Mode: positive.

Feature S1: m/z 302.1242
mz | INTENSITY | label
72.081 | 1676 | 
89.060 | 10000 | C4H9O2+
90.063 | 3132 | 
91.064 | 2517 | 
102.092 | 2573 | 
133.086 | 3657 | C6H13O3+
134.089 | 1763 | 
135.090 | 2590 | 
179.117 | 1260 | 
193.086 | 1433 | C11H13O3+
221.081 | 3398 | C12H13O4+
239.091 | 3015 | C12H15O5+
249.076 | 2406 | C13H13O5+
249.112 | 1458 | 
267.087 | 5845 | C13H15O6+
267.123 | 1996 | 
285.097 | 5171 | C13H17O7+
285.181 | 8428 | 
Call: Composition C13H20NO7+; not identified further. Confidence 0.99. RT 174 s.

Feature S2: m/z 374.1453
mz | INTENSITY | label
205.086 | 1573 | C12H13O3+
233.081 | 1741 | C13H13O4+
247.097 | 2362 | C14H15O4+
265.107 | 1573 | C14H17O5+
275.056 | 1664 | C14H11O6+
275.092 | 4033 | C15H15O5+
293.066 | 3540 | C14H13O7+
293.102 | 5757 | C15H17O6+
303.087 | 2708 | C16H15O6+
311.077 | 2162 | C14H15O8+
311.113 | 2520 | C15H19O7+
321.061 | 3320 | 
321.098 | 7676 | C16H17O7+
321.134 | 2131 | 
339.071 | 5698 | 
339.108 | 10000 | C16H19O8+
357.081 | 2878 | 
357.119 | 3784 | C16H21O9+
Call: Composition C16H24NO9+; not identified further. Confidence 1.00. RT 172 s.

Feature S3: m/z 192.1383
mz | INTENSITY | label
58.065 | 1388 | C3H8N+
105.070 | 1020 | C8H9+
133.065 | 5352 | C9H9O+
174.091 | 81 | 
192.138 | 10000 | C12H18NO+ (precursor)
Call: Composition C12H18NO+; not identified further. Confidence 0.91. RT 174 s.
Structure candidates for C12H18NO [M]+, most likely first: (4-acetylphenyl)methyl-trimethylazanium, CC(=O)c1ccc(C[N+](C)(C)C)cc1: 30%; not listed: 70%

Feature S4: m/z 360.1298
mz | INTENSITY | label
87.044 | 4495 | C4H7O2+
217.086 | 1477 | C13H13O3+
219.065 | 1410 | C12H11O4+
233.081 | 2056 | C13H13O4+
235.097 | 1379 | C13H15O4+
251.091 | 1711 | C13H15O5+
261.076 | 3079 | C14H13O5+
261.112 | 1478 | 
279.087 | 5366 | C14H15O6+
289.071 | 1770 | C15H13O6+
289.107 | 1554 | 
297.098 | 3865 | C14H17O7+
307.082 | 5381 | C15H15O7+
307.118 | 3145 | 
325.055 | 1335 | 
325.092 | 10000 | C15H17O8+
325.129 | 3323 | 
343.103 | 4509 | C15H19O9+
Call: Likely formula C15H18O9 ([M+NH4]+, ion C15H22NO9+). Confidence 0.99. RT 173 s.

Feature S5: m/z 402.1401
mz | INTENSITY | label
58.065 | 218 | 
81.070 | 672 | C6H9+
84.081 | 428 | 
102.092 | 307 | 
123.117 | 2827 | C9H15+
145.049 | 1527 | C6H9O4+
162.076 | 542 | C6H12NO4+
202.107 | 10000 | C9H16NO4+
228.123 | 450 | C11H18NO4+
275.092 | 175 | 
303.087 | 248 | 
321.098 | 322 | 
339.108 | 188 | 
349.092 | 332 | 
349.129 | 171 | 
367.102 | 486 | C17H19O9+
367.140 | 198 | 
385.113 | 211 | 
Call: Tentative composition C17H24NO10+. Confidence 0.70. RT 175 s.

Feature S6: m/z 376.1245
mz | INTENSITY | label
205.087 | 1406 | C12H13O3+
221.080 | 1357 | C12H13O4+
233.081 | 1411 | C13H13O4+
249.076 | 2617 | C13H13O5+
251.092 | 1532 | C13H15O5+
267.087 | 2046 | C13H15O6+
277.071 | 4160 | C14H13O6+
277.107 | 2393 | 
295.082 | 6396 | C14H15O7+
295.118 | 2091 | 
305.066 | 2255 | C15H13O7+
305.102 | 2410 | 
313.092 | 3921 | C14H17O8+
323.076 | 6396 | C15H15O8+
323.113 | 4514 | 
341.087 | 10000 | C15H17O9+
341.124 | 3809 | 
359.097 | 3342 | C15H19O10+
Call: Likely formula C15H18O10 ([M+NH4]+, ion C15H22NO10+). Confidence 0.98. RT 172 s.

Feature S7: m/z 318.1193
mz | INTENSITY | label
81.070 | 731 | C6H9+
102.092 | 1393 | 
118.086 | 10000 | 
123.117 | 4480 | C9H15+
191.070 | 602 | C11H11O3+
193.086 | 585 | C11H13O3+
200.164 | 4011 | 
209.081 | 791 | C11H13O4+
219.066 | 795 | C12H11O4+
219.101 | 585 | 
237.076 | 1707 | C12H13O5+
237.112 | 600 | 
255.087 | 1625 | C12H15O6+
265.071 | 1477 | C13H13O6+
265.107 | 1114 | 
283.082 | 3167 | C13H15O7+
283.118 | 1395 | 
301.092 | 1698 | C13H17O8+
Call: Composition C13H20NO8+; not identified further. Confidence 0.91. RT 172 s.

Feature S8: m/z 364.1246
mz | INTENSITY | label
74.097 | 1923 | 
153.055 | 2008 | C8H9O3+
195.065 | 2095 | C10H11O4+
221.081 | 2076 | C12H13O4+
223.060 | 2040 | C11H11O5+
237.076 | 3577 | C12H13O5+
255.086 | 2195 | C12H15O6+
265.071 | 4622 | C13H13O6+
265.107 | 2015 | 
283.082 | 7559 | C13H15O7+
283.118 | 2290 | 
293.066 | 3215 | C14H13O7+
293.102 | 3105 | 
301.092 | 3625 | C13H17O8+
311.076 | 8257 | C14H15O8+
311.113 | 5024 | 
329.087 | 10000 | C14H17O9+
329.123 | 3481 | 
Call: Likely formula C14H18O10 ([M+NH4]+, ion C14H22NO10+). Confidence 0.96. RT 173 s.

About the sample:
Organism listed for the study: Cyanobacteria
MS platform: Q Exactive
Preparation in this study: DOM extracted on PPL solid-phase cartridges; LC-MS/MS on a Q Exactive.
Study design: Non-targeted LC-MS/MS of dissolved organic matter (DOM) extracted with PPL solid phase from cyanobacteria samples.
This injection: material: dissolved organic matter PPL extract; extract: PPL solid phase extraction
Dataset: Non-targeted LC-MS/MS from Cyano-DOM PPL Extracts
